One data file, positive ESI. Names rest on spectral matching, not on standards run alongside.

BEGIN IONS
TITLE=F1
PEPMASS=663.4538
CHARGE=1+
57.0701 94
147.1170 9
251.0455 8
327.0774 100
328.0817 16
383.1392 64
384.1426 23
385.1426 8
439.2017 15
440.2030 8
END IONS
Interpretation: Likely formula C42H63O4P ([M+H]+, ion C42H64O4P+). Class: Organic phosphoric acids and derivatives. Elutes at 12.0 min.
Fragment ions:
- m/z 57.0701 C4H9+
- m/z 147.1170 C11H15+
- m/z 251.0455 C12H12O4P+
- m/z 327.0774 C18H16O4P+
- m/z 383.1392 C22H24O4P+
- m/z 439.2017 C26H32O4P+
Candidates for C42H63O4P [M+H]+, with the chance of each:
- Tris(2,4-di-tert-butylphenyl)phosphate, CC(C)(C)c1ccc(OP(=O)(Oc2ccc(C(C)(C)C)cc2C(C)(C)C)Oc2ccc(C(C)(C)C)cc2C(C)(C)C)c(C(C)(C)C)c1 (0.47)
- tris[2-(2,4,4-trimethylpentan-2-yl)phenyl] phosphate, CC(C)(C)CC(C)(C)c1ccccc1OP(=O)(Oc1ccccc1C(C)(C)CC(C)(C)C)Oc1ccccc1C(C)(C)CC(C)(C)C (0.05)
- not listed (0.48)

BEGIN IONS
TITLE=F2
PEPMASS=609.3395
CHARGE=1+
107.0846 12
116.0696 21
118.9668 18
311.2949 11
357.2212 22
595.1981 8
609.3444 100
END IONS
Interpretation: No annotation. Elutes at 11.3 min.

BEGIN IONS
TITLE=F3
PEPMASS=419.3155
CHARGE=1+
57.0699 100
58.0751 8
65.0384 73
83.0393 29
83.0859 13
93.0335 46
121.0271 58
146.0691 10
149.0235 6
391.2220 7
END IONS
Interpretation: Likely formula C26H42O4 ([M+H]+, ion C26H43O4+). Class: Benzene and substituted derivatives. Elutes at 10.7 min.
Fragment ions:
- m/z 57.0699 C4H9+
- m/z 65.0384 C5H5+
- m/z 83.0859 C6H11+
- m/z 93.0335 C6H5O+
- m/z 149.0235 C8H5O3+

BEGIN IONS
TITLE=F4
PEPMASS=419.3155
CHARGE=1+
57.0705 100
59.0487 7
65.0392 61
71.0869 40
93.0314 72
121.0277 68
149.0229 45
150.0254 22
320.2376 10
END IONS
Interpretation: Putatively Diisononyl phthalate (C26H42O4, [M+H]+): CC(C)CCCCCCOC(=O)c1ccccc1C(=O)OCCCCCCC(C)C A positional isomer or stereoisomer could give the same spectrum. Class: Benzenoids / Benzene and substituted derivatives. Elutes at 10.7 min.
Fragment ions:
- m/z 57.0705 C4H9+
- m/z 65.0392 C5H5+
- m/z 121.0277 C7H5O2+
- m/z 149.0229 C8H5O3+

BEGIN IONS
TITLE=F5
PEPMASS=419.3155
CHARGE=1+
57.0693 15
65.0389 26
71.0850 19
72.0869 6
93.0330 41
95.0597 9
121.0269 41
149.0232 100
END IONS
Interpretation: Level 2: Diisononyl phthalate | C26H42O4 | [M+H]+ | CC(C)CCCCCCOC(=O)c1ccccc1C(=O)OCCCCCCC(C)C Isomers are not excluded. (Benzene and substituted derivatives). Elutes at 10.4 min.
Fragment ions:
- m/z 57.0693 C4H9+
- m/z 65.0389 C5H5+
- m/z 71.0850 C5H11+
- m/z 93.0330 C6H5O+
- m/z 149.0232 C8H5O3+

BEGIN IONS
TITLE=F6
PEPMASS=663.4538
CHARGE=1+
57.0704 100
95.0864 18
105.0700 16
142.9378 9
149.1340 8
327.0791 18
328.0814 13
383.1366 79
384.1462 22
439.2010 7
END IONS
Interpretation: Likely formula C42H63O4P ([M+H]+, ion C42H64O4P+). Class: Organic phosphoric acids and derivatives. Elutes at 12.2 min.
Fragment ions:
- m/z 57.0704 C4H9+
- m/z 95.0864 C7H11+
- m/z 105.0700 C8H9+
- m/z 384.1462 C22H25O4P+•
- m/z 439.2010 C26H32O4P+
Candidates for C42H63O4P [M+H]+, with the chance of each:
- Tris(2,4-di-tert-butylphenyl)phosphate, CC(C)(C)c1ccc(OP(=O)(Oc2ccc(C(C)(C)C)cc2C(C)(C)C)Oc2ccc(C(C)(C)C)cc2C(C)(C)C)c(C(C)(C)C)c1 (0.27)
- tris[2-(2,4,4-trimethylpentan-2-yl)phenyl] phosphate, CC(C)(C)CC(C)(C)c1ccccc1OP(=O)(Oc1ccccc1C(C)(C)CC(C)(C)C)Oc1ccccc1C(C)(C)CC(C)(C)C (0.05)
- tris[4-(2,4,4-trimethylpentan-2-yl)phenyl] phosphate, CC(C)(C)CC(C)(C)c1ccc(OP(=O)(Oc2ccc(C(C)(C)CC(C)(C)C)cc2)Oc2ccc(C(C)(C)CC(C)(C)C)cc2)cc1 (0.03)
- not listed (0.65)

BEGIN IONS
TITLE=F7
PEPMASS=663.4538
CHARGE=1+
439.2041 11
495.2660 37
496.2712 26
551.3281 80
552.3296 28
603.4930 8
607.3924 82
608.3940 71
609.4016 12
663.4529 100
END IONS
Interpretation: Tris(2,4-di-tert-butylphenyl)phosphate, C42H63O4P, [M+H]+, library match (level 2). SMILES CC(C)(C)c1ccc(OP(=O)(Oc2ccc(C(C)(C)C)cc2C(C)(C)C)Oc2ccc(C(C)(C)C)cc2C(C)(C)C)c(C(C)(C)C)c1. Class: Organic acids and derivatives / Organic phosphoric acids and derivatives. Elutes at 12.0 min.
Fragment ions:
- m/z 439.2041 C26H32O4P+
- m/z 495.2660 C30H40O4P+ loss of C12H24
- m/z 496.2712 C30H41O4P+•
- m/z 551.3281 C34H48O4P+ loss of C8H16
- m/z 607.3924 C38H56O4P+ loss of C4H8
- m/z 663.4529 C42H64O4P+ (precursor)

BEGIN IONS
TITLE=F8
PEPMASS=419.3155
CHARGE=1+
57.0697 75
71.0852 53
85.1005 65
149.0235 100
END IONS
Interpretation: The ion is best explained as C26H43O4+. Elutes at 10.8 min.
Fragment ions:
- m/z 57.0697 C4H9+
- m/z 71.0852 C5H11+
- m/z 85.1005 C6H13+
- m/z 149.0235 C8H5O3+

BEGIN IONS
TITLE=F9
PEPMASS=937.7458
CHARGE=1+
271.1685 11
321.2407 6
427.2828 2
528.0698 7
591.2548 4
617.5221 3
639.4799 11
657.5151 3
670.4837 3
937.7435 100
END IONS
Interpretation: Unknown. Elutes at 11.8 min.

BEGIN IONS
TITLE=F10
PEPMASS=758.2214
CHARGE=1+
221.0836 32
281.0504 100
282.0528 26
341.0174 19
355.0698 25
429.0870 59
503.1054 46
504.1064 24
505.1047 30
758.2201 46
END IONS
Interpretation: Not annotated. Elutes at 10.6 min.

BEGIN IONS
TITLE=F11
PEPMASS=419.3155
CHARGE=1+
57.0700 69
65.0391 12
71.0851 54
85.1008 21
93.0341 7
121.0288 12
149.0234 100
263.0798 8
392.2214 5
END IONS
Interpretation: Diisononyl phthalate, C26H42O4, [M+H]+, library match (level 2). SMILES CC(C)CCCCCCOC(=O)c1ccccc1C(=O)OCCCCCCC(C)C Regioisomers cannot be ruled out by MS2. (Benzene and substituted derivatives). Elutes at 10.6 min.
Fragment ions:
- m/z 57.0700 C4H9+
- m/z 65.0391 C5H5+
- m/z 71.0851 C5H11+
- m/z 85.1008 C6H13+
- m/z 93.0341 C6H5O+
- m/z 121.0288 C7H5O2+
- m/z 149.0234 C8H5O3+

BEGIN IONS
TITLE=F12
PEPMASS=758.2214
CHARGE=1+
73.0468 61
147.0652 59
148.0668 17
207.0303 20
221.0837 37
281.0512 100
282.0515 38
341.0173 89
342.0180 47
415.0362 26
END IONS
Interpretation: Not annotated. Elutes at 10.4 min.

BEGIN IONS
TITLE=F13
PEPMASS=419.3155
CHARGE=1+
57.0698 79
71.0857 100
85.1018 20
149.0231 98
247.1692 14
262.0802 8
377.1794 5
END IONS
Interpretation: Level 4: C26H42O4 | [M+H]+. Elutes at 11.8 min.
Fragment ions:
- m/z 57.0698 C4H9+
- m/z 71.0857 C5H11+
- m/z 85.1018 C6H13+
- m/z 149.0231 C8H5O3+
- m/z 247.1692 C16H23O2+ loss of C10H20O2

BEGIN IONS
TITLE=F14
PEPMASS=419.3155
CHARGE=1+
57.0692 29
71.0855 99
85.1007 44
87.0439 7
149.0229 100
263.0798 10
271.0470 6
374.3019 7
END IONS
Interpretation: Level 4: C26H43O4+. Elutes at 11.8 min.
Fragment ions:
- m/z 57.0692 C4H9+
- m/z 71.0855 C5H11+
- m/z 85.1007 C6H13+
- m/z 87.0439 C4H7O2+
- m/z 149.0229 C8H5O3+

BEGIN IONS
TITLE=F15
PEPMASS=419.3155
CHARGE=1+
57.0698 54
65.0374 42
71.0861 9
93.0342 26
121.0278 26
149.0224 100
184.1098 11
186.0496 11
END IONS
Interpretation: Level 2: Diisononyl phthalate | C26H42O4 | [M+H]+ | CC(C)CCCCCCOC(=O)c1ccccc1C(=O)OCCCCCCC(C)C No standard was run, so an isomer is possible. Compound class: Benzenoids / Benzene and substituted derivatives. Elutes at 10.6 min.
Fragment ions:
- m/z 57.0698 C4H9+
- m/z 71.0861 C5H11+
- m/z 93.0342 C6H5O+
- m/z 121.0278 C7H5O2+
- m/z 149.0224 C8H5O3+

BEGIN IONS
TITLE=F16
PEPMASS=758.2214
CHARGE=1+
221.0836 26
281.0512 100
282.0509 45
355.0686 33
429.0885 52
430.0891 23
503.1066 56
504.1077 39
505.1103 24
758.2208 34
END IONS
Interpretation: Not annotated. Elutes at 10.5 min.

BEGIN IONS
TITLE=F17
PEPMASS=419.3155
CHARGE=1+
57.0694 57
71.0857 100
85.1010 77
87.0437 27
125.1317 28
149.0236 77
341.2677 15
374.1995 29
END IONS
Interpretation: Best formula C26H42O4 as [M+H]+; not identified further. Elutes at 11.7 min.
Fragment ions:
- m/z 57.0694 C4H9+
- m/z 71.0857 C5H11+
- m/z 85.1010 C6H13+
- m/z 87.0437 C4H7O2+
- m/z 125.1317 C9H17+
- m/z 149.0236 C8H5O3+
- m/z 341.2677 C20H37O4+ loss of C6H6

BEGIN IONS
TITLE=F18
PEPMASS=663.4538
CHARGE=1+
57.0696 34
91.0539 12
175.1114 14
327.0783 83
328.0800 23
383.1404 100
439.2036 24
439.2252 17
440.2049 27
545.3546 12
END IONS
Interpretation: Likely formula C42H63O4P ([M+H]+, ion C42H64O4P+). Class: Organic phosphoric acids and derivatives. Elutes at 12.1 min.
Fragment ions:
- m/z 57.0696 C4H9+
- m/z 91.0539 C7H7+
- m/z 175.1114 C12H15O+
- m/z 327.0783 C18H16O4P+
- m/z 383.1404 C22H24O4P+
- m/z 439.2036 C26H32O4P+
Candidates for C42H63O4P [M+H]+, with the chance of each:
- Tris(2,4-di-tert-butylphenyl)phosphate, CC(C)(C)c1ccc(OP(=O)(Oc2ccc(C(C)(C)C)cc2C(C)(C)C)Oc2ccc(C(C)(C)C)cc2C(C)(C)C)c(C(C)(C)C)c1 (0.45)
- tris[2-(2,4,4-trimethylpentan-2-yl)phenyl] phosphate, CC(C)(C)CC(C)(C)c1ccccc1OP(=O)(Oc1ccccc1C(C)(C)CC(C)(C)C)Oc1ccccc1C(C)(C)CC(C)(C)C (0.05)
- not listed (0.50)

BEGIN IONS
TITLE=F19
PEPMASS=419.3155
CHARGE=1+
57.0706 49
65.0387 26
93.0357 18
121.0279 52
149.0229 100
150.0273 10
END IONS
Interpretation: [M+H]+ of Diisononyl phthalate (C26H42O4); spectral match. CC(C)CCCCCCOC(=O)c1ccccc1C(=O)OCCCCCCC(C)C Isomers are not excluded. Belongs to Benzene and substituted derivatives. Elutes at 11.5 min.
Fragment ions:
- m/z 57.0706 C4H9+
- m/z 65.0387 C5H5+
- m/z 121.0279 C7H5O2+
- m/z 149.0229 C8H5O3+

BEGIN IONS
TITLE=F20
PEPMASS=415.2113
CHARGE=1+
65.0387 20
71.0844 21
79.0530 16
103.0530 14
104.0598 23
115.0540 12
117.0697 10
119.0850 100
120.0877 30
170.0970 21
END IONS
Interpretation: Ion formula C24H31O6+; adduct and structure open. Elutes at 12.0 min.
Fragment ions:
- m/z 65.0387 C5H5+
- m/z 115.0540 C9H7+
- m/z 117.0697 C9H9+
- m/z 119.0850 C9H11+
Candidates, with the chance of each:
- Schizandrin, COc1cc2c(c(OC)c1OC)-c1c(cc(OC)c(OC)c1OC)CC(C)(O)C(C)C2 as [M+H-H2O]+ (0.30)
- Dimethyldibenzylidene sorbitol, Cc1ccc(C2OC3COC(c4ccc(C)c(C)c4)OC3C(C(O)CO)O2)cc1C as [M+H]+ (0.10)
- CCc1ccc(C2OC3COC(c4ccc(CC)cc4)OC3C(C(O)CO)O2)cc1 as [M+H]+ (0.08)
- not listed (0.52)

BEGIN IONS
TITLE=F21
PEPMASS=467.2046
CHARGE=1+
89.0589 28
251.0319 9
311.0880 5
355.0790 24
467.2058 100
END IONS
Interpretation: Ion formula C25H32NaO7+; adduct and structure open. Elutes at 11.1 min.
Fragment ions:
- m/z 251.0319 C13H8NaO4+
- m/z 311.0880 C16H16NaO5+ loss of C9H16O2
- m/z 355.0790 C17H16NaO7+ loss of C8H16
- m/z 467.2058 C25H32NaO7+ (precursor)

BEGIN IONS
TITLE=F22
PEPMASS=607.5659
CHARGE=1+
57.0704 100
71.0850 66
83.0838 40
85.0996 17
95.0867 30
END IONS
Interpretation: Ion formula C39H75O4+; adduct and structure open. Class: Glycerolipids. Elutes at 11.2 min.
Fragment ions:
- m/z 57.0704 C4H9+
- m/z 71.0850 C5H11+

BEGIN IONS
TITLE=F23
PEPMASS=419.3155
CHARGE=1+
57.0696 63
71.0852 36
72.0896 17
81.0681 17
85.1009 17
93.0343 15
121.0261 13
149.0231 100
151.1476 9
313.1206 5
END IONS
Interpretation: Level 2: Diisononyl phthalate | C26H42O4 | [M+H]+ | CC(C)CCCCCCOC(=O)c1ccccc1C(=O)OCCCCCCC(C)C Stereochemistry is not determined. Belongs to Benzene and substituted derivatives. Elutes at 10.8 min.
Fragment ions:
- m/z 57.0696 C4H9+
- m/z 71.0852 C5H11+
- m/z 85.1009 C6H13+
- m/z 93.0343 C6H5O+
- m/z 149.0231 C8H5O3+

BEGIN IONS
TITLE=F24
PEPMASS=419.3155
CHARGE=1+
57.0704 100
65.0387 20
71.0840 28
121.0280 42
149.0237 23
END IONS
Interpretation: [M+H]+ of Diisononyl phthalate (C26H42O4); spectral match. CC(C)CCCCCCOC(=O)c1ccccc1C(=O)OCCCCCCC(C)C Regioisomers cannot be ruled out by MS2. Compound class: Benzenoids > Benzene and substituted derivatives. Elutes at 10.8 min.
Fragment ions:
- m/z 57.0704 C4H9+
- m/z 65.0387 C5H5+
- m/z 121.0280 C7H5O2+
- m/z 149.0237 C8H5O3+

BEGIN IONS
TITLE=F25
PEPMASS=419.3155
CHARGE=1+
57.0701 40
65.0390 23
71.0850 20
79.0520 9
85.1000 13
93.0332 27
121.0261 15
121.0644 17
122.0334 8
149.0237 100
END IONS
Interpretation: Diisononyl phthalate, C26H42O4, [M+H]+, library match (level 2). SMILES CC(C)CCCCCCOC(=O)c1ccccc1C(=O)OCCCCCCC(C)C Isomers are not excluded. (Benzenoids > Benzene and substituted derivatives). Elutes at 10.8 min.
Fragment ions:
- m/z 57.0701 C4H9+
- m/z 65.0390 C5H5+
- m/z 71.0850 C5H11+
- m/z 93.0332 C6H5O+
- m/z 149.0237 C8H5O3+

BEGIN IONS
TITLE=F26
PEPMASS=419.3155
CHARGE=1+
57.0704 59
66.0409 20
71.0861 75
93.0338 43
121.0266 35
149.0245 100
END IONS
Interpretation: Diisononyl phthalate, C26H42O4, [M+H]+, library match (level 2). SMILES CC(C)CCCCCCOC(=O)c1ccccc1C(=O)OCCCCCCC(C)C Regioisomers cannot be ruled out by MS2. Belongs to Benzenoids / Benzene and substituted derivatives. Elutes at 12.1 min.
Fragment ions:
- m/z 57.0704 C4H9+
- m/z 71.0861 C5H11+
- m/z 93.0338 C6H5O+

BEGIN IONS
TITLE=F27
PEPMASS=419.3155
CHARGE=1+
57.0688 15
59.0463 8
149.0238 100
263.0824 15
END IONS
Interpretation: Ion formula C26H43O4+; adduct and structure open. Class: Benzene and substituted derivatives. Elutes at 11.3 min.
Fragment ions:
- m/z 149.0238 C8H5O3+
Candidates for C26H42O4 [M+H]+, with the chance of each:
- Diisononyl phthalate, CC(C)CCCCCCOC(=O)c1ccccc1C(=O)OCCCCCCC(C)C (0.26)
- Maxacalcitol, C=C1C(=CC=C2CCCC3(C)C2CCC3C(C)OCCC(C)(C)O)CC(O)CC1O (0.05)
- not listed (0.69)

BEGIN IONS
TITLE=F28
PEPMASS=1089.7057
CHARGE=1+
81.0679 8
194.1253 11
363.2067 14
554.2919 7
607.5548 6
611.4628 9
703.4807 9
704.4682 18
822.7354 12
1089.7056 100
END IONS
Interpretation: No annotation. Elutes at 11.2 min.

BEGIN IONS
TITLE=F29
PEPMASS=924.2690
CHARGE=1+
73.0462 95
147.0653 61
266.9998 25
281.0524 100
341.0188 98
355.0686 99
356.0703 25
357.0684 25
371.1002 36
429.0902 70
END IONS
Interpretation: No confident match or formula. Elutes at 11.5 min.

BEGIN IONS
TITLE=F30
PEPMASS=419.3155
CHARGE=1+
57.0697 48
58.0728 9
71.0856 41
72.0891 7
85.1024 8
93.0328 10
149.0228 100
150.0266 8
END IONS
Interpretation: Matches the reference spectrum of Diisononyl phthalate. Formula C26H42O4, ion [M+H]+, structure CC(C)CCCCCCOC(=O)c1ccccc1C(=O)OCCCCCCC(C)C. No standard was run, so an isomer is possible. Compound class: Benzene and substituted derivatives. Elutes at 10.4 min.
Fragment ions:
- m/z 57.0697 C4H9+
- m/z 71.0856 C5H11+
- m/z 93.0328 C6H5O+
- m/z 149.0228 C8H5O3+

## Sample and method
Species: Tunicata
Instrument: 6545 Q-TOF LC/MS
Preparation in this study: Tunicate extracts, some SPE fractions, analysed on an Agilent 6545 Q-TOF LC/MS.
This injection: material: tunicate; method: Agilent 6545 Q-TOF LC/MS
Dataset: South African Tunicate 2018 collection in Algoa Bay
